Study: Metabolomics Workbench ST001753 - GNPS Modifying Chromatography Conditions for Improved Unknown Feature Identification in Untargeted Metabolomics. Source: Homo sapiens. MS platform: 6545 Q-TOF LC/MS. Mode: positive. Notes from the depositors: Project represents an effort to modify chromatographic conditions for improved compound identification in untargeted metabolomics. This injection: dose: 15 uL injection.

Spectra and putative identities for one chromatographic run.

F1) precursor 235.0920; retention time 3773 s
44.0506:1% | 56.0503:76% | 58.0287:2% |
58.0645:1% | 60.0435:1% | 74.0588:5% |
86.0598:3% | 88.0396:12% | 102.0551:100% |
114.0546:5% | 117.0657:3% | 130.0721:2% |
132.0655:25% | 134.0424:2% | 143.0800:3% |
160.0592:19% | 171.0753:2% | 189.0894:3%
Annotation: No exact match. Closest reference: EDTA, O=C(O)CN(CCN(CC(=O)O)CC(=O)O)CC(=O)O ([M+H]+ 293.0979), shifted by -58.0055 (-C2H2O2). Likely C8H14N2O6, observed as [M+H]+. Treat the relationship as a lead only.
Peak assignments: m/z 56.0503 C3H6N+ | m/z 60.0435 C2H6NO+ | m/z 86.0598 C4H8NO+ | m/z 88.0396 C3H6NO2+ | m/z 102.0551 C4H8NO2+ | m/z 114.0546 C5H8NO2+ | m/z 132.0655 C5H10NO3+

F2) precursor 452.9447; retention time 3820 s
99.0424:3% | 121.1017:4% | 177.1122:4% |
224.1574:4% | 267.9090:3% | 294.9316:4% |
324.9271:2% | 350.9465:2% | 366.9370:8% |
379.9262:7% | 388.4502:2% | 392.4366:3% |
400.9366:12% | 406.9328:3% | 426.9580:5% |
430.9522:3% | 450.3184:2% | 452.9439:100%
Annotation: No confident match or formula.

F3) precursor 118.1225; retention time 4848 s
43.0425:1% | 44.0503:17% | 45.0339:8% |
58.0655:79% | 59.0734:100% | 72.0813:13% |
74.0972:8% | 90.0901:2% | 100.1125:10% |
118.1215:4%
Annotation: The ion is C6H16NO+. Class: Organonitrogen compounds. Estimated probability 1.00.
Peak assignments: m/z 44.0503 C2H6N+ loss of C4H10O | m/z 45.0339 C2H5O+ loss of C4H11N | m/z 58.0655 C3H8N+ loss of C3H8O | m/z 72.0813 C4H10N+ loss of C2H6O | m/z 74.0972 C4H12N+ loss of C2H4O | m/z 100.1125 C6H14N+ loss of H2O | m/z 118.1215 precursor

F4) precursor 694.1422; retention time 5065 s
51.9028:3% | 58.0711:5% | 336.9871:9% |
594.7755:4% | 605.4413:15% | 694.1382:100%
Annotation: No confident match or formula.

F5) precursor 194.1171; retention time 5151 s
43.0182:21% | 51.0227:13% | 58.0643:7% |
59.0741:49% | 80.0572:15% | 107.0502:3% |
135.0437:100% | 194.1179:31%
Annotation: The ion is C11H16NO2+. Estimated probability 1.00.
Peak assignments: m/z 43.0182 C2H3O+ | m/z 51.0227 C4H3+ | m/z 58.0643 C3H8N+ | m/z 135.0437 C8H7O2+ loss of C3H9N | m/z 194.1179 precursor

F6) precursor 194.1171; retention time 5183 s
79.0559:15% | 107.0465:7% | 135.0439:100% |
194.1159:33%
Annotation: The ion is C11H16NO2+. Estimated probability 1.00.
Peak assignments: m/z 135.0439 C8H7O2+ loss of C3H9N | m/z 194.1159 precursor

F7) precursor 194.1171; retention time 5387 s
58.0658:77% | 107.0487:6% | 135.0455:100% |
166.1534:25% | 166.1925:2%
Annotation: Not annotated.

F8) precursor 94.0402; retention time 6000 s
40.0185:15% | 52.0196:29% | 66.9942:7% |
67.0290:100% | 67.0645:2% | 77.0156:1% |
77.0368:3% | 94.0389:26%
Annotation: Likely formula C4H3N3 ([M+H]+, ion C4H4N3+). Estimated probability 0.99.
Structure candidates for C4H3N3 [M+H]+, most likely first: 1H-imidazole-5-carbonitrile, N#Cc1cnc[nH]1 0.08 | 2-(aminomethylidene)propanedinitrile, N#CC(C#N)=CN 0.07 | other 0.85
Peak assignments: m/z 40.0185 C2H2N+ loss of C2H2N2 | m/z 67.0290 C3H3N2+ loss of HCN | m/z 94.0389 precursor

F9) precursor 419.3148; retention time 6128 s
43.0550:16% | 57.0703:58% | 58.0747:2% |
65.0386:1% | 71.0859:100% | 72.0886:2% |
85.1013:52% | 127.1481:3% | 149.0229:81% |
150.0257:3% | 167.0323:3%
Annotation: [M+H]+ of Bis(3,5,5-trimethylhexyl) phthalate (C26H42O4); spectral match. CC(CCOC(=O)c1ccccc1C(=O)OCCC(C)CC(C)(C)C)CC(C)(C)C Stereochemistry is not determined.
Peak assignments: m/z 43.0550 C3H7+ | m/z 57.0703 C4H9+ | m/z 71.0859 C5H11+ | m/z 85.1013 C6H13+ | m/z 127.1481 C9H19+ | m/z 149.0229 C8H5O3+

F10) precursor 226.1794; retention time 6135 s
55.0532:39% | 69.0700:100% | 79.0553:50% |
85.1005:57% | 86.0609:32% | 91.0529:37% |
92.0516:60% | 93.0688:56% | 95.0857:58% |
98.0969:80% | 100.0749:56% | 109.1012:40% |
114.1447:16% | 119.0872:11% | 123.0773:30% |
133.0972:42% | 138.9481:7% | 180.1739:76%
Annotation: Likely formula C13H23NO2 ([M+H]+, ion C13H24NO2+). Estimated probability 0.94.
Structure candidates for C13H23NO2 [M+H]+, most likely first: N-(2-methylprop-2-enoyl)nonanamide, C=C(C)C(=O)NC(=O)CCCCCCCC 0.10 | O=C1CCCCCCCCCCCNC1=O (in silico) 0.05 | C=CC(=O)NC(=O)CCCCCCCCC (in silico) 0.03 | 12-cyanododecanoic acid, N#CCCCCCCCCCCCC(=O)O 0.03 | other 0.79
Peak assignments: m/z 55.0532 C4H7+ | m/z 69.0700 C5H9+ | m/z 85.1005 C6H13+ | m/z 86.0609 C4H8NO+ | m/z 93.0688 C7H9+ | m/z 95.0857 C7H11+ | m/z 98.0969 C6H12N+ | m/z 100.0749 C5H10NO+ | m/z 109.1012 C8H13+ | m/z 180.1739 C12H22N+ loss of CH2O2

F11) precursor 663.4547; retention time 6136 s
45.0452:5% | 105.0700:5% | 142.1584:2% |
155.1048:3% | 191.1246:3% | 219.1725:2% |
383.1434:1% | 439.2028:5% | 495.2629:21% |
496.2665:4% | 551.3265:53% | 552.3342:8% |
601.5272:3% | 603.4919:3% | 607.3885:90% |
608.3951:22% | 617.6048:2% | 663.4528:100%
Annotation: [M+H]+ of C42H63O4P. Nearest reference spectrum Tris(2,4-di-tert-butylphenyl)phosphate, CC(C)(C)c1ccc(OP(=O)(Oc2ccc(C(C)(C)C)cc2C(C)(C)C)Oc2ccc(C(C)(C)C)cc2C(C)(C)C)c(C(C)(C)C)c1; the fit is partial, so an isomer is as likely. Class: Organic phosphoric acids and derivatives.
Peak assignments: m/z 439.2028 C26H32O4P+ | m/z 495.2629 C30H40O4P+ | m/z 551.3265 C34H48O4P+ | m/z 607.3885 C38H56O4P+ loss of C4H8 | m/z 608.3951 C38H57O4P+• | m/z 663.4528 precursor

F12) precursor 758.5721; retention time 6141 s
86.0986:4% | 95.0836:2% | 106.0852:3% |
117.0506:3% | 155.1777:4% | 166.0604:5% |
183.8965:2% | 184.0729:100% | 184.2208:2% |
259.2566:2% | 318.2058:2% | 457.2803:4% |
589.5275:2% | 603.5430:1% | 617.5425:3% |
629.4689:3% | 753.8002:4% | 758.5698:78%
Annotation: Lipid: PC 34:2 (C42H80NO8P, [M+H]+).
Peak assignments: m/z 184.0729 C5H15NO4P+ | m/z 758.5698 precursor

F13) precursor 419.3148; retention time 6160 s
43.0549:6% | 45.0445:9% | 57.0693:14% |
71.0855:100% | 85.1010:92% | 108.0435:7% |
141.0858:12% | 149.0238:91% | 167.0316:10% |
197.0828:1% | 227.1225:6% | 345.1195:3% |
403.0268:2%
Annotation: [M+H]+ of Bis(3,5,5-trimethylhexyl) phthalate (C26H42O4); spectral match. CC(CCOC(=O)c1ccccc1C(=O)OCCC(C)CC(C)(C)C)CC(C)(C)C Could also be Maxacalcitol (C=C1C(=CC=C2CCCC3(C)C2CCC3C(C)OCCC(C)(C)O)CC(O)CC1O).
Peak assignments: m/z 43.0549 C3H7+ | m/z 57.0693 C4H9+ | m/z 71.0855 C5H11+ | m/z 85.1010 C6H13+ | m/z 149.0238 C8H5O3+

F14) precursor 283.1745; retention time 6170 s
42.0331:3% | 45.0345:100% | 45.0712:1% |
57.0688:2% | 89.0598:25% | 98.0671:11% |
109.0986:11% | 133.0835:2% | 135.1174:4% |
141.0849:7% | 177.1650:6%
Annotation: Hexaethylene glycol, OCCOCCOCCOCCOCCOCCO or a close isomer (C12H26O7, [M+H]+). Class: Organooxygen compounds. Estimated probability 0.91.
Structure candidates for C12H26O7 [M+H]+, most likely first: Hexaethylene glycol, OCCOCCOCCOCCOCCOCCO 0.46 | other 0.54
Peak assignments: m/z 45.0345 C2H5O+ | m/z 89.0598 C4H9O2+

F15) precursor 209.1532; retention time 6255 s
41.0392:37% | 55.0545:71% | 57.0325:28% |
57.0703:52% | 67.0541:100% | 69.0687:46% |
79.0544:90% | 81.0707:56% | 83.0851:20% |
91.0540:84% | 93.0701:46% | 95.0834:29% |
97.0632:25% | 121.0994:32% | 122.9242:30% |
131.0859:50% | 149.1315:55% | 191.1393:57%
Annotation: The ion is C13H21O2+. Estimated probability 1.00.
Peak assignments: m/z 41.0392 C3H5+ | m/z 55.0545 C4H7+ | m/z 57.0325 C3H5O+ | m/z 57.0703 C4H9+ | m/z 67.0541 C5H7+ | m/z 79.0544 C6H7+ | m/z 81.0707 C6H9+ | m/z 83.0851 C6H11+ | m/z 91.0540 C7H7+ | m/z 93.0701 C7H9+ | m/z 131.0859 C10H11+ loss of C3H10O2 | m/z 149.1315 C11H17+ loss of C2H4O2

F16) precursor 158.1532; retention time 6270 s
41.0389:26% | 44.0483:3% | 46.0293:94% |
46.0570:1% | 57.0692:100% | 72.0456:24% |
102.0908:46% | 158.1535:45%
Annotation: Likely formula C9H19NO ([M+H]+, ion C9H20NO+). Class: Carboxylic acids and derivatives. Estimated probability 0.99.
Peak assignments: m/z 41.0389 C3H5+ | m/z 46.0293 CH4NO+ | m/z 57.0692 C4H9+ | m/z 102.0908 C5H12NO+ loss of C4H8 | m/z 158.1535 precursor

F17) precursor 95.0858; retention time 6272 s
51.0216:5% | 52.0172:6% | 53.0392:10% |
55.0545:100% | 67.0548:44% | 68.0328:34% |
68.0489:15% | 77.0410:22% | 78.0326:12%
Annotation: The ion is C7H11+. Estimated probability 0.92.
Peak assignments: m/z 53.0392 C4H5+ loss of C3H6 | m/z 55.0545 C4H7+ loss of C3H4 | m/z 67.0548 C5H7+ loss of C2H4

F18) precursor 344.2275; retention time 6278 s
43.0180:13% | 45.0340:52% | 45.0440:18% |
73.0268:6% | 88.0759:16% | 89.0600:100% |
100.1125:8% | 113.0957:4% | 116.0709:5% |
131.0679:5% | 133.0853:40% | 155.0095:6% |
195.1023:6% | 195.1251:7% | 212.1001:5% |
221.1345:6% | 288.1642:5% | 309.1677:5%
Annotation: heptaethylene glycol, OCCOCCOCCOCCOCCOCCOCCO; C14H30O8, [M+NH4]+. No standard was run. Class: Organooxygen compounds. Estimated probability 0.92.
Structure candidates for C14H30O8 [M+NH4]+, most likely first: heptaethylene glycol, OCCOCCOCCOCCOCCOCCOCCO 0.92 | other 0.08
Peak assignments: m/z 43.0180 C2H3O+ | m/z 45.0340 C2H5O+ | m/z 89.0600 C4H9O2+ | m/z 113.0957 C7H13O+ | m/z 133.0853 C6H13O3+

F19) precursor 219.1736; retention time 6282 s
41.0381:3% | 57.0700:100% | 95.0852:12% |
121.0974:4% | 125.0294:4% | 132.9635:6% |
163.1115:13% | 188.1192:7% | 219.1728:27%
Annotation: Likely formula C15H22O ([M+H]+, ion C15H23O+). Estimated probability 0.95.
Structure candidates for C15H22O [M+H]+, most likely first: 3,5-Di-tert-butylbenzaldehyde, CC(C)(C)c1cc(C=O)cc(C(C)(C)C)c1 0.24 | other 0.76
Peak assignments: m/z 57.0700 C4H9+ | m/z 95.0852 C7H11+ | m/z 163.1115 C11H15O+ loss of C4H8 | m/z 219.1728 precursor

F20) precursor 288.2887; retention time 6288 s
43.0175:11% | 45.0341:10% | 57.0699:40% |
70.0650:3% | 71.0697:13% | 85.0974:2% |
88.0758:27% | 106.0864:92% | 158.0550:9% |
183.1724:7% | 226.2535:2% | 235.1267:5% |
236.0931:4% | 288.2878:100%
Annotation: The ion is C17H38NO2+. Estimated probability 1.00.
Peak assignments: m/z 43.0175 C2H3O+ | m/z 45.0341 C2H5O+ | m/z 57.0699 C4H9+ | m/z 288.2878 precursor

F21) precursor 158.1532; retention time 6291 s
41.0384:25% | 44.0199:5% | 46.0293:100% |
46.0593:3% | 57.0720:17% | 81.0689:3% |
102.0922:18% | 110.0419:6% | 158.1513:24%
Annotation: Likely formula C9H19NO ([M+H]+, ion C9H20NO+). Class: Carboxylic acids and derivatives. Estimated probability 0.97.
Peak assignments: m/z 41.0384 C3H5+ | m/z 46.0293 CH4NO+ | m/z 102.0922 C5H12NO+ loss of C4H8

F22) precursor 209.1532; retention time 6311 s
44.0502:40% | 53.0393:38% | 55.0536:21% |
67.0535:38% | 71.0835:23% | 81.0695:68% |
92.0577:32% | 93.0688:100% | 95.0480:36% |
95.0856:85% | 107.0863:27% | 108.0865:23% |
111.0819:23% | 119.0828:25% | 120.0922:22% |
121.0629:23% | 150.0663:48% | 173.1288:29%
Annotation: The ion is C13H21O2+. Estimated probability 0.99.
Peak assignments: m/z 53.0393 C4H5+ | m/z 55.0536 C4H7+ | m/z 67.0535 C5H7+ | m/z 81.0695 C6H9+ | m/z 93.0688 C7H9+ | m/z 95.0856 C7H11+ | m/z 107.0863 C8H11+ | m/z 120.0922 C9H12+•

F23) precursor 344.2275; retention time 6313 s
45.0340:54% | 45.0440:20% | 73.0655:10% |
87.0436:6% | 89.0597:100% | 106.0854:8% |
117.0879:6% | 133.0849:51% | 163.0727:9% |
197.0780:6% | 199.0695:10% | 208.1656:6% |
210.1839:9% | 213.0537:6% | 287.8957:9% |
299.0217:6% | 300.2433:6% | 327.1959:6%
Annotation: heptaethylene glycol, OCCOCCOCCOCCOCCOCCOCCO; C14H30O8, [M+NH4]+. No standard was run. Class: Organooxygen compounds. Estimated probability 0.92.
Structure candidates for C14H30O8 [M+NH4]+, most likely first: heptaethylene glycol, OCCOCCOCCOCCOCCOCCOCCO 0.92 | other 0.08
Peak assignments: m/z 45.0340 C2H5O+ | m/z 73.0655 C4H9O+ | m/z 87.0436 C4H7O2+ | m/z 89.0597 C4H9O2+ | m/z 133.0849 C6H13O3+ | m/z 210.1839 C13H24NO+

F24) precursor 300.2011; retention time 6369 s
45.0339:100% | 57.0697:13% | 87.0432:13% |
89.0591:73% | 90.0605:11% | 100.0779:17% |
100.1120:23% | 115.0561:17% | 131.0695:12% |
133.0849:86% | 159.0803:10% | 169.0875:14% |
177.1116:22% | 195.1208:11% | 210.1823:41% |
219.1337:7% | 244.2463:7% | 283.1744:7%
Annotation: The ion is C12H30NO7+. Estimated probability 0.91.
Peak assignments: m/z 45.0339 C2H5O+ | m/z 57.0697 C4H9+ | m/z 87.0432 C4H7O2+ | m/z 89.0591 C4H9O2+ | m/z 131.0695 C6H11O3+ | m/z 133.0849 C6H13O3+ | m/z 159.0803 C11H11O+ | m/z 283.1744 C12H27O7+ loss of NH3

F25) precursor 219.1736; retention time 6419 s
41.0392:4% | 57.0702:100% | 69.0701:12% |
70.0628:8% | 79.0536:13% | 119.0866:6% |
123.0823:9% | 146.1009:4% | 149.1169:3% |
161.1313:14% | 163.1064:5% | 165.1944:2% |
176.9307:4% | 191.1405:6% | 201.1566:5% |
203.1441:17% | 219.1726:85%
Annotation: The ion is C15H23O+. Estimated probability 1.00.
Structure candidates for C15H22O [M+H]+, most likely first: C=C1C=C(C(C)(C)C)C(=O)C(C(C)(C)C)=C1 0.17 | 3,5-Di-tert-butylbenzaldehyde, CC(C)(C)c1cc(C=O)cc(C(C)(C)C)c1 0.05 | other 0.78
Peak assignments: m/z 41.0392 C3H5+ | m/z 57.0702 C4H9+ | m/z 69.0701 C5H9+ | m/z 79.0536 C6H7+ | m/z 161.1313 C12H17+ loss of C3H6O | m/z 203.1441 C14H19O+ loss of CH4 | m/z 219.1726 precursor

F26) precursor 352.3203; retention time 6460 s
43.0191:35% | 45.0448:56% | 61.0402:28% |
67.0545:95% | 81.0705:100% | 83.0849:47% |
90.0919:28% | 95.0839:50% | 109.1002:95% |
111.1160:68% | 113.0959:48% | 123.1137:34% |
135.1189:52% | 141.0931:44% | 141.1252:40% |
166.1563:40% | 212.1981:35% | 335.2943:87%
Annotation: The ion is C22H42NO2+. Estimated probability 0.93.
Peak assignments: m/z 67.0545 C5H7+ | m/z 81.0705 C6H9+ | m/z 83.0849 C6H11+ | m/z 90.0919 C4H12NO+ | m/z 109.1002 C8H13+ | m/z 111.1160 C8H15+ | m/z 113.0959 C7H13O+ | m/z 335.2943 C22H39O2+ loss of NH3

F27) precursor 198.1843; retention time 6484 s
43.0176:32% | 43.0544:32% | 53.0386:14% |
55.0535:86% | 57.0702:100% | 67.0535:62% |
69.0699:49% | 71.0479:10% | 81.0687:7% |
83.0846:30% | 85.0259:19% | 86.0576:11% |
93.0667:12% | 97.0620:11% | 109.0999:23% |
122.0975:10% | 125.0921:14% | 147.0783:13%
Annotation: The ion is C12H24NO+. Estimated probability 0.97.
Peak assignments: m/z 43.0176 C2H3O+ | m/z 43.0544 C3H7+ | m/z 53.0386 C4H5+ | m/z 55.0535 C4H7+ | m/z 57.0702 C4H9+ | m/z 67.0535 C5H7+ | m/z 69.0699 C5H9+ | m/z 81.0687 C6H9+ | m/z 83.0846 C6H11+

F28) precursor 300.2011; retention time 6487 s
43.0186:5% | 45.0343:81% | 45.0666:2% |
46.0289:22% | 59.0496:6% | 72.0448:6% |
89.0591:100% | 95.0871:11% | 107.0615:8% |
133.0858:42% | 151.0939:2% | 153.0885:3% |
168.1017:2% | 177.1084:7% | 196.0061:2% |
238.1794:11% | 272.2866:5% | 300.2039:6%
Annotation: The ion is C12H30NO7+. Estimated probability 0.91.
Peak assignments: m/z 43.0186 C2H3O+ | m/z 45.0343 C2H5O+ | m/z 59.0496 C3H7O+ | m/z 89.0591 C4H9O2+ | m/z 133.0858 C6H13O3+ | m/z 300.2039 precursor

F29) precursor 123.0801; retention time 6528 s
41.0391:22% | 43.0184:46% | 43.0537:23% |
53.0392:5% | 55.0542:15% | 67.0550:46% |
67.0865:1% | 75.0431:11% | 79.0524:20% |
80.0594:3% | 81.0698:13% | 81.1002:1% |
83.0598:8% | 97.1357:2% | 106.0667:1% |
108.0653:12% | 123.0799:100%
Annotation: The ion is C8H11O+. Estimated probability 1.00.
Peak assignments: m/z 41.0391 C3H5+ loss of C5H6O | m/z 43.0184 C2H3O+ loss of C6H8 | m/z 43.0537 C3H7+ loss of C5H4O | m/z 53.0392 C4H5+ loss of C4H6O | m/z 55.0542 C4H7+ loss of C4H4O | m/z 67.0550 C5H7+ loss of C3H4O | m/z 81.0698 C6H9+ loss of C2H2O | m/z 123.0799 precursor
